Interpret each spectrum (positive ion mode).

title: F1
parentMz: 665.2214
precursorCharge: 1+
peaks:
Mz 217.0476 Int 2
Mz 231.0628 Int 3
Mz 287.0873 Int 2
Mz 371.1102 Int 2
Mz 401.1225 Int 12
Mz 425.1215 Int 17
Mz 440.1444 Int 92
Mz 441.1549 Int 5 <C24H25O8+>
Mz 647.3724 Int 3
Mz 665.2203 Int 100 <precursor>
END
C33H38NaO13+; most likely C33H38O13 as [M+Na]+. No structure assigned. (p = 0.99). Observed at 219 s.
Candidates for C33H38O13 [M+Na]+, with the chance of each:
  HDPP-syringaresinol, COc1cc(C(=O)C(CO)Oc2c(OC)cc(C3OCC4C(c5cc(OC)c(O)c(OC)c5)OCC34)cc2OC)cc(OC)c1O (in silico) (23%)
  something else (77%)

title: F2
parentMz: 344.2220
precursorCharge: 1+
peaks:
Mz 79.0544 Int 3
Mz 86.0966 Int 13 <C5H12N+>
Mz 90.0549 Int 11 <C3H8NO2+>
Mz 91.0543 Int 4
Mz 93.0697 Int 4
Mz 105.0333 Int 4
Mz 105.0698 Int 11 <C8H9+>
Mz 107.0492 Int 19 <C7H7O+>
Mz 107.0854 Int 30 <C8H11+>
Mz 119.0491 Int 4 <C8H7O+>
Mz 119.0854 Int 5 <C9H11+>
Mz 129.0701 Int 15 <C10H9+>
Mz 143.0856 Int 45 <C11H11+>
Mz 145.1008 Int 3
Mz 157.1012 Int 27 <C12H13+>
Mz 185.1324 Int 60 <C14H17+>
Mz 195.1174 Int 3
Mz 213.1274 Int 100 <C15H17O+>
Mz 255.9769 Int 3
Mz 272.1859 Int 8
Mz 312.2514 Int 3
Mz 344.2217 Int 4 <precursor>
END
Composition C21H30NO3+; not identified further. (p = 0.93). Observed at 212 s.

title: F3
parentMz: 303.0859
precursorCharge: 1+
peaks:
Mz 121.0284 Int 76 <C7H5O2+>
Mz 141.0545 Int 9 <C7H9O3+>
Mz 163.0389 Int 25 <C9H7O3+>
Mz 167.0339 Int 100 <C8H7O4+>
END
C16H15O6+; most likely C16H14O6 as [M+H]+. No structure assigned. Class: Linear 1,3-diarylpropanoids. (p = 1.00). Observed at 211 s.

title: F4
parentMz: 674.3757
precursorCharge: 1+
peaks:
Mz 85.0285 Int 29 <C4H5O2+>
Mz 95.0855 Int 5 <C7H11+>
Mz 97.0285 Int 8 <C5H5O2+>
Mz 107.0853 Int 6 <C8H11+>
Mz 109.1011 Int 5 <C8H13+>
Mz 123.1166 Int 6 <C9H15+>
Mz 127.0389 Int 14 <C6H7O3+>
Mz 133.1013 Int 8 <C10H13+>
Mz 141.0183 Int 27 <C6H5O4+>
Mz 145.0496 Int 25 <C6H9O4+>
Mz 145.1012 Int 6 <C11H13+>
Mz 147.1170 Int 10 <C11H15+>
Mz 149.1325 Int 9 <C11H17+>
Mz 159.1169 Int 11 <C12H15+>
Mz 161.1325 Int 9 <C12H17+>
Mz 173.1326 Int 11 <C13H17+>
Mz 175.1487 Int 9 <C13H19+>
Mz 187.1485 Int 16 <C14H19+>
Mz 201.1644 Int 7 <C15H21+>
Mz 257.2261 Int 10 <C19H29+>
Mz 283.2416 Int 100 <C21H31+>
Mz 301.2516 Int 18 <C21H33O+>
END
C33H56NO13+; most likely C33H52O13 as [M+NH4]+. No structure assigned. (p = 0.92). Observed at 199 s.

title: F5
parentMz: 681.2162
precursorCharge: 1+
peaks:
Mz 203.0695 Int 2
Mz 204.0396 Int 2
Mz 205.0471 Int 18 <C9H10NaO4+>
Mz 219.0650 Int 8 <C12H11O4+>
Mz 225.0525 Int 9 <C12H10NaO3+>
Mz 230.0547 Int 7
Mz 231.0634 Int 5 <C11H12NaO4+>
Mz 234.0887 Int 2
Mz 241.0461 Int 8 <C12H10NaO4+>
Mz 256.0703 Int 33 <C13H13NaO4+•>
Mz 257.0790 Int 5 <C13H14NaO4+>
Mz 285.0729 Int 7 <C14H14NaO5+>
Mz 401.1192 Int 6 <C19H22NaO8+>
Mz 409.1265 Int 9
Mz 437.1217 Int 2
Mz 439.1356 Int 7 <C22H24NaO8+>
Mz 441.1166 Int 8
Mz 456.1392 Int 60
Mz 457.1456 Int 2
Mz 663.2049 Int 100 <C33H36NaO13+>
Mz 681.2169 Int 40 <precursor>
END
C33H38NaO14+; most likely C33H38O14 as [M+Na]+. No structure assigned. (p = 0.97). Observed at 198 s.

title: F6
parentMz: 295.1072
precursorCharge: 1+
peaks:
Mz 81.0704 Int 4
Mz 85.0288 Int 2
Mz 90.9763 Int 2
Mz 107.0856 Int 3
Mz 122.0598 Int 12 <C7H8NO+>
Mz 138.0549 Int 5 <C7H8NO2+>
Mz 147.0553 Int 3
Mz 150.0549 Int 15 <C8H8NO2+>
Mz 151.1111 Int 3
Mz 157.0525 Int 3
Mz 178.0500 Int 100 <C9H8NO3+>
Mz 250.7474 Int 3
Mz 267.1124 Int 9 <C16H15N2O2+>
END
Formula only (level 4): C17H14N2O3, [M+H]+. Observed at 214 s.

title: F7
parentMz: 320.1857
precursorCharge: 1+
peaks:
Mz 81.0697 Int 3
Mz 88.0395 Int 3
Mz 95.0858 Int 3
Mz 105.0700 Int 2
Mz 107.0491 Int 3
Mz 107.0857 Int 4
Mz 109.1011 Int 4
Mz 131.0854 Int 11 <C10H11+>
Mz 145.1010 Int 7 <C11H13+>
Mz 159.1177 Int 2
Mz 187.1117 Int 14 <C13H15O+>
Mz 187.1484 Int 31 <C14H19+>
Mz 213.1274 Int 7 <C15H17O+>
Mz 215.1432 Int 100 <C15H19O+>
Mz 231.1387 Int 4
Mz 320.1853 Int 10 <precursor>
END
Composition C18H26NO4+; not identified further. (p = 1.00). Observed at 210 s.

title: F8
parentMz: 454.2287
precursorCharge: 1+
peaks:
Mz 85.0649 Int 18 <C5H9O+>
Mz 103.0754 Int 4 <C5H11O2+>
Mz 159.1017 Int 100 <C8H15O3+>
Mz 243.1589 Int 32 <C13H23O4+>
END
C19H36NO11+; most likely C19H32O11 as [M+NH4]+. No structure assigned. (p = 0.99). Observed at 217 s.

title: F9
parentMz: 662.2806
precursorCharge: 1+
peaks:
Mz 93.0332 Int 7 <C6H5O+>
Mz 106.0410 Int 4
Mz 121.0647 Int 11 <C8H9O+>
Mz 125.0596 Int 3
Mz 149.0599 Int 31 <C9H9O2+>
Mz 151.0754 Int 3
Mz 153.0907 Int 12 <C9H13O2+>
Mz 161.0590 Int 3
Mz 163.0755 Int 2
Mz 167.0700 Int 20 <C9H11O3+>
Mz 177.0547 Int 26 <C10H9O3+>
Mz 181.0494 Int 30 <C9H9O4+>
Mz 181.0857 Int 29 <C10H13O3+>
Mz 191.0701 Int 51 <C11H11O3+>
Mz 209.0807 Int 100 <C11H13O4+>
Mz 219.1017 Int 3
Mz 233.0810 Int 3
Mz 235.0961 Int 3
Mz 263.0899 Int 9 <C14H15O5+>
Mz 357.1323 Int 3
Mz 385.1258 Int 3
Mz 417.1555 Int 5 <C22H25O8+>
END
C33H44NO13+; most likely C33H40O13 as [M+NH4]+. No structure assigned. (p = 0.99). Observed at 205 s.

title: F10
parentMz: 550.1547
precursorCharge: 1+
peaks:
Mz 117.0334 Int 3
Mz 145.0284 Int 22 <C9H5O2+>
Mz 177.0547 Int 100 <C10H9O3+>
Mz 194.0448 Int 12 <C9H8NO4+>
Mz 321.0966 Int 7 <C16H17O7+>
Mz 339.1078 Int 3
END
C25H28NO13+; most likely C25H27NO13 as [M+H]+. No structure assigned. (p = 0.94). Observed at 193 s.

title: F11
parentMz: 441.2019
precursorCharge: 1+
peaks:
Mz 117.0334 Int 3 <C8H5O+>
Mz 145.0284 Int 26 <C9H5O2+>
Mz 177.0546 Int 100 <C10H9O3+ feruloyl acylium>
Mz 248.1280 Int 4 <C14H18NO3+ (*CCCCNC(=O)C=Cc1ccc(O)c(OC)c1)>
Mz 265.1544 Int 31 <C14H21N2O3+ (*NCCCCNC(=O)C=Cc1ccc(O)c(OC)c1)>
Mz 441.2017 Int 2 <precursor>
END
Putatively Diferuloyl putrescine (C24H28N2O6, [M+H]+): COc1cc(C=CC(=O)NCCCCNC(=O)C=Cc2ccc(O)c(OC)c2)ccc1O. Observed at 193 s.

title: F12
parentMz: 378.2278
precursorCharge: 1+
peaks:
Mz 86.0965 Int 40 <C5H12N+>
Mz 107.0491 Int 5 <C7H7O+>
Mz 117.0699 Int 8 <C9H9+>
Mz 123.0805 Int 18 <C8H11O+>
Mz 125.0961 Int 12 <C8H13O+>
Mz 145.0650 Int 14 <C10H9O+>
Mz 151.0753 Int 25 <C9H11O2+>
Mz 159.0812 Int 10 <C11H11O+>
Mz 159.1168 Int 8 <C12H15+>
Mz 173.1329 Int 9 <C13H17+>
Mz 175.1122 Int 17 <C12H15O+>
Mz 177.1277 Int 9 <C12H17O+>
Mz 193.1388 Int 11
Mz 201.0906 Int 20 <C13H13O2+>
Mz 201.1277 Int 72 <C14H17O+>
Mz 203.1432 Int 14 <C14H19O+>
Mz 219.1383 Int 53 <C14H19O2+>
Mz 229.1225 Int 100 <C15H17O2+>
Mz 247.1326 Int 45 <C15H19O3+>
Mz 314.2103 Int 26 <C20H28NO2+>
Mz 332.2222 Int 13 <C20H30NO3+>
Mz 360.2189 Int 31 <C21H30NO4+>
END
C21H32NO5+; most likely C21H31NO5 as [M+H]+. No structure assigned. (p = 0.97). Observed at 215 s.

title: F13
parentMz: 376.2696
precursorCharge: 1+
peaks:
Mz 81.0701 Int 3
Mz 83.0857 Int 3
Mz 95.0855 Int 5 <C7H11+>
Mz 97.1013 Int 3
Mz 102.0549 Int 34 <C4H8NO2+>
Mz 106.0499 Int 16 <C3H8NO3+>
Mz 109.1012 Int 4
Mz 120.0655 Int 100 <C4H10NO3+>
Mz 121.1012 Int 2
Mz 123.1166 Int 3
Mz 147.1168 Int 3
Mz 203.1796 Int 5 <C15H23+>
Mz 221.1897 Int 3
Mz 284.1853 Int 2
Mz 294.2414 Int 2
Mz 314.2312 Int 3
Mz 322.2376 Int 6 <C19H32NO3+>
Mz 340.2484 Int 30 <C19H34NO4+>
Mz 358.2594 Int 4
END
C19H38NO6+; most likely C19H37NO6 as [M+H]+. No structure assigned. (p = 0.96). Observed at 202 s.

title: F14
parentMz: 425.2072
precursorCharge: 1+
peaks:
Mz 86.0965 Int 3
Mz 103.1229 Int 4
Mz 117.0332 Int 3
Mz 119.0490 Int 3
Mz 145.0283 Int 25 <C9H5O2+>
Mz 147.0441 Int 38 <C9H7O2+>
Mz 177.0547 Int 100 <C10H9O3+>
Mz 249.1597 Int 36 <C14H21N2O2+>
Mz 279.1696 Int 24 <C15H23N2O3+>
Mz 425.2054 Int 4 <precursor>
END
C24H29N2O5+; most likely C24H28N2O5 as [M+H]+. No structure assigned. (p = 1.00). Observed at 201 s.
Candidates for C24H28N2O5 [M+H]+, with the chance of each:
  COc1cc(C=CC(=O)NCCCCCNC(=O)C=Cc2ccc(O)cc2)ccc1O (in silico) (22%)
  something else (78%)

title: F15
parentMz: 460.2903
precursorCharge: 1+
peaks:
Mz 79.0545 Int 2
Mz 81.0698 Int 2
Mz 84.0445 Int 53 <C4H6NO+>
Mz 95.0857 Int 2
Mz 102.0552 Int 17 <C4H8NO2+>
Mz 121.1012 Int 3
Mz 130.0499 Int 100 <C5H8NO3+>
Mz 148.0604 Int 83 <C5H10NO4+>
Mz 277.2152 Int 17 <C18H29O2+>
Mz 295.2261 Int 3
Mz 447.3412 Int 3
END
C23H42NO8+; most likely C23H41NO8 as [M+H]+. No structure assigned. (p = 0.94). Observed at 207 s.

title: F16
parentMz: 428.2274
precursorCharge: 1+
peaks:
Mz 85.0284 Int 2 <C4H5O2+>
Mz 91.0542 Int 8 <C7H7+>
Mz 95.0855 Int 3
Mz 105.0695 Int 11
Mz 107.0854 Int 2
Mz 109.1010 Int 3
Mz 117.0699 Int 2 <C9H9+>
Mz 131.0853 Int 5 <C10H11+>
Mz 143.0850 Int 3
Mz 145.1012 Int 3 <C11H13+>
Mz 149.0594 Int 4
Mz 157.1011 Int 3
Mz 159.1164 Int 5
Mz 174.0703 Int 2
Mz 185.1323 Int 11 <C14H17+>
Mz 203.1073 Int 7
Mz 213.1272 Int 9 <C15H17O+>
Mz 231.1381 Int 80 <C15H19O2+>
Mz 249.1482 Int 100 <C15H21O3+>
END
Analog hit: Benzenepentanoic acid, beta-(hexopyranosyloxy)- | O=C(O)CC(CCc1ccccc1)OC1OC(CO)C(O)C(O)C1O | [M+NH4]+ | delta +54.0470 | +C4H6. That gives C21H30O8 ([M+NH4]+). The scaffold is a hypothesis. Observed at 198 s.

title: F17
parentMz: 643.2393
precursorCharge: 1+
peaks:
Mz 86.0967 Int 4
Mz 131.0495 Int 10 <C9H7O+>
Mz 137.0594 Int 7 <C8H9O2+>
Mz 153.0551 Int 8 <C8H9O3+ (*c1cc(OC)c(O)c(OC)c1)>
Mz 163.0753 Int 11 <C10H11O2+>
Mz 165.0543 Int 7 <C9H9O3+>
Mz 167.0704 Int 46 <C9H11O3+>
Mz 173.0600 Int 5 <C11H9O2+>
Mz 181.0497 Int 90 <C9H9O4+ (*C(=O)c1cc(OC)c(O)c(OC)c1)>
Mz 187.0756 Int 3 <C12H11O2+>
Mz 191.0704 Int 100 <C11H11O3+>
Mz 193.0496 Int 4
Mz 207.0654 Int 4 <C11H11O4+>
Mz 208.0733 Int 4
Mz 219.1026 Int 8 <C13H15O3+>
Mz 225.0766 Int 11 <C11H13O5+ (*C(CO)C(=O)c1cc(OC)c(O)c(OC)c1)>
Mz 233.0817 Int 8 <C13H13O4+>
Mz 235.0969 Int 11 <C13H15O4+>
Mz 263.0931 Int 14 <C14H15O5+>
Mz 357.1350 Int 4 <C20H21O6+>
Mz 385.1243 Int 6
Mz 417.1523 Int 4 <C22H25O8+>
END
Level 2: HDPP-syringaresinol | C33H38O13 | [M+H]+ | COc1cc(C(=O)C(CO)Oc2c(OC)cc(C3OCC4C(c5cc(OC)c(O)c(OC)c5)OCC34)cc2OC)cc(OC)c1O No standard was run, so an isomer is possible. Observed at 219 s.

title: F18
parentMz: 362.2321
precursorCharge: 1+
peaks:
Mz 86.0965 Int 21 <C5H12N+>
Mz 91.0542 Int 8 <C7H7+>
Mz 93.0698 Int 8 <C7H9+>
Mz 105.0334 Int 7 <C7H5O+>
Mz 105.0701 Int 19 <C8H9+>
Mz 106.0499 Int 21 <C3H8NO3+>
Mz 107.0491 Int 30 <C7H7O+>
Mz 107.0855 Int 62 <C8H11+>
Mz 119.0491 Int 10 <C8H7O+>
Mz 119.0858 Int 9 <C9H11+>
Mz 129.0695 Int 7 <C10H9+>
Mz 143.0856 Int 56 <C11H11+>
Mz 157.1012 Int 20 <C12H13+>
Mz 161.1324 Int 7 <C12H17+>
Mz 185.1324 Int 73 <C14H17+>
Mz 189.1272 Int 7 <C13H17O+>
Mz 195.1170 Int 5 <C15H15+>
Mz 203.1432 Int 25 <C14H19O+>
Mz 213.1274 Int 100 <C15H17O+>
Mz 231.1384 Int 6 <C15H19O2+>
Mz 238.1439 Int 15 <C13H20NO3+>
Mz 344.2191 Int 12
END
Composition C21H32NO4+; not identified further. (p = 0.96). Observed at 212 s.

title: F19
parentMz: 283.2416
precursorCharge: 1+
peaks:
Mz 81.0699 Int 8 <C6H9+>
Mz 83.0859 Int 4 <C6H11+>
Mz 95.0855 Int 7 <C7H11+>
Mz 97.1011 Int 9 <C7H13+>
Mz 105.0696 Int 6 <C8H9+>
Mz 109.1014 Int 7 <C8H13+>
Mz 112.0497 Int 3
Mz 123.1167 Int 8 <C9H15+>
Mz 133.1018 Int 6 <C10H13+>
Mz 135.1170 Int 6 <C10H15+>
Mz 135.9881 Int 4
Mz 145.1013 Int 15 <C11H13+>
Mz 147.1168 Int 8 <C11H15+>
Mz 149.1327 Int 5 <C11H17+>
Mz 159.1173 Int 25 <C12H15+>
Mz 161.0598 Int 4
Mz 161.1322 Int 8 <C12H17+>
Mz 173.1324 Int 15 <C13H17+>
Mz 187.1479 Int 30 <C14H19+>
Mz 201.1634 Int 15 <C15H21+>
Mz 283.2422 Int 100 <precursor>
END
Composition C21H31+; not identified further. (p = 0.99). Observed at 199 s.

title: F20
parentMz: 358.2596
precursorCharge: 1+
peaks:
Mz 79.0971 Int 3
Mz 81.0700 Int 5 <C6H9+>
Mz 83.0856 Int 5 <C6H11+>
Mz 88.0394 Int 14 <C3H6NO2+>
Mz 90.9767 Int 4
Mz 95.0854 Int 5 <C7H11+>
Mz 106.0500 Int 100 <C3H8NO3+>
Mz 109.1012 Int 4 <C8H13+>
Mz 135.1171 Int 5
Mz 161.1331 Int 5
Mz 253.2162 Int 6 <C16H29O2+>
Mz 340.2474 Int 38 <C19H34NO4+>
Mz 344.8545 Int 4
Mz 358.2579 Int 8 <precursor>
END
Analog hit: Ser-C15:0 | CCCCCCCCCCCCCCC(=O)NC(CO)C(=O)O | [M+H]+ | delta +27.9949 | +CO. That gives C19H35NO5 ([M+H]+). The scaffold is a hypothesis. Observed at 213 s.

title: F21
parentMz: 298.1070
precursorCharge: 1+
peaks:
Mz 80.0733 Int 4
Mz 109.0402 Int 4
Mz 176.0520 Int 5
Mz 236.1070 Int 68 <C16H14NO+>
Mz 238.0863 Int 9 <C15H12NO2+>
Mz 252.1014 Int 32 <C16H14NO2+>
Mz 280.0963 Int 100 <C17H14NO3+>
END
Ion formula probably C17H16NO4+. (p = 0.57). Observed at 198 s.

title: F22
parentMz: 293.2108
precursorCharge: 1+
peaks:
Mz 81.0338 Int 3
Mz 81.0701 Int 3
Mz 93.0699 Int 4 <C7H9+>
Mz 95.0493 Int 9 <C6H7O+>
Mz 95.0858 Int 3
Mz 99.0807 Int 9 <C6H11O+>
Mz 105.0700 Int 3
Mz 107.0857 Int 3
Mz 119.0861 Int 5 <C9H11+>
Mz 121.1006 Int 2
Mz 133.1012 Int 5 <C10H13+>
Mz 135.0806 Int 2
Mz 137.1575 Int 2
Mz 147.1169 Int 3
Mz 151.1118 Int 100 <C10H15O+>
Mz 161.0966 Int 2
Mz 169.9142 Int 2
Mz 170.9987 Int 2
Mz 177.1279 Int 9 <C12H17O+>
Mz 275.2007 Int 13 <C18H27O2+>
Mz 293.2108 Int 27 <precursor>
END
Composition C18H29O3+; not identified further. (p = 1.00). Observed at 218 s.

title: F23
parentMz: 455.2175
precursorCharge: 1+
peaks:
Mz 117.0334 Int 3
Mz 145.0284 Int 24 <C9H5O2+>
Mz 177.0546 Int 100 <C10H9O3+>
Mz 279.1698 Int 35 <C15H23N2O3+>
Mz 455.2159 Int 3 <precursor>
END
C25H31N2O6+; most likely C25H30N2O6 as [M+H]+. No structure assigned. (p = 1.00). Observed at 202 s.
Candidates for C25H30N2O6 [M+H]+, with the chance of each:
  COc1cc(C=CC(=O)NCCCCCNC(=O)C=Cc2ccc(O)c(OC)c2)ccc1O (in silico) (21%)
  something else (79%)

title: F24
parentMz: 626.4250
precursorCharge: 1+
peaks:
Mz 86.0965 Int 48 <C5H12N+>
Mz 115.0865 Int 34 <C5H11N2O+>
Mz 142.1232 Int 8 <C8H16NO+>
Mz 157.1337 Int 16 <C8H17N2O+>
Mz 185.1288 Int 23 <C9H17N2O2+>
Mz 187.1443 Int 6 <C9H19N2O2+>
Mz 198.1240 Int 14 <C9H16N3O2+>
Mz 199.1805 Int 23 <C11H23N2O+>
Mz 210.1598 Int 7 <C11H20N3O+>
Mz 215.1395 Int 9 <C10H19N2O3+>
Mz 216.1346 Int 22 <C9H18N3O3+>
Mz 227.1753 Int 40 <C12H23N2O2+>
Mz 286.1758 Int 6 <C13H24N3O4+>
Mz 298.2114 Int 27
Mz 311.2081 Int 7
Mz 381.2504 Int 9 <C19H33N4O4+>
Mz 383.3034 Int 9
Mz 400.2561 Int 6 <C18H34N5O5+>
Mz 512.3428 Int 6 <C25H46N5O6+>
Mz 513.3372 Int 11 <C24H45N6O6+>
Mz 608.4147 Int 25 <C30H54N7O6+>
Mz 626.4254 Int 100 <precursor>
END
C30H56N7O7+; most likely C30H55N7O7 as [M+H]+. No structure assigned. (p = 0.96). Observed at 197 s.

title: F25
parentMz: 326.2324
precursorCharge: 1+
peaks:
Mz 81.0701 Int 8 <C6H9+>
Mz 88.0394 Int 14 <C3H6NO2+>
Mz 95.0856 Int 13 <C7H11+>
Mz 106.0499 Int 100 <C3H8NO3+>
Mz 107.0855 Int 4 <C8H11+>
Mz 109.1013 Int 8 <C8H13+>
Mz 119.0850 Int 2 <C9H11+>
Mz 121.1013 Int 5 <C9H13+>
Mz 123.1170 Int 5 <C9H15+>
Mz 147.1167 Int 4 <C11H15+>
Mz 203.1798 Int 7 <C15H23+>
Mz 221.1905 Int 5 <C15H25O+>
Mz 280.2266 Int 2 <C17H30NO2+>
Mz 308.2233 Int 4 <C18H30NO3+>
Mz 326.2324 Int 9 <precursor>
END
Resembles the [M+H]+ spectrum of FA 18:2 amide of serine (m/z 368.2795); the precursor differs by -C3H6. Ion C18H32NO4+, neutral C18H31NO4. Likely change: C3H6 fewer (shorter chain). Observed at 194 s.

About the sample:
Species: Zea mays, Bacillus subtilis
Acquired on: Q-Exactive
Preparation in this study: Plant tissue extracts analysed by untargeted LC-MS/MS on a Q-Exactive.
Material: seed
Time: time point T4
Data set: Corn Time Laps II
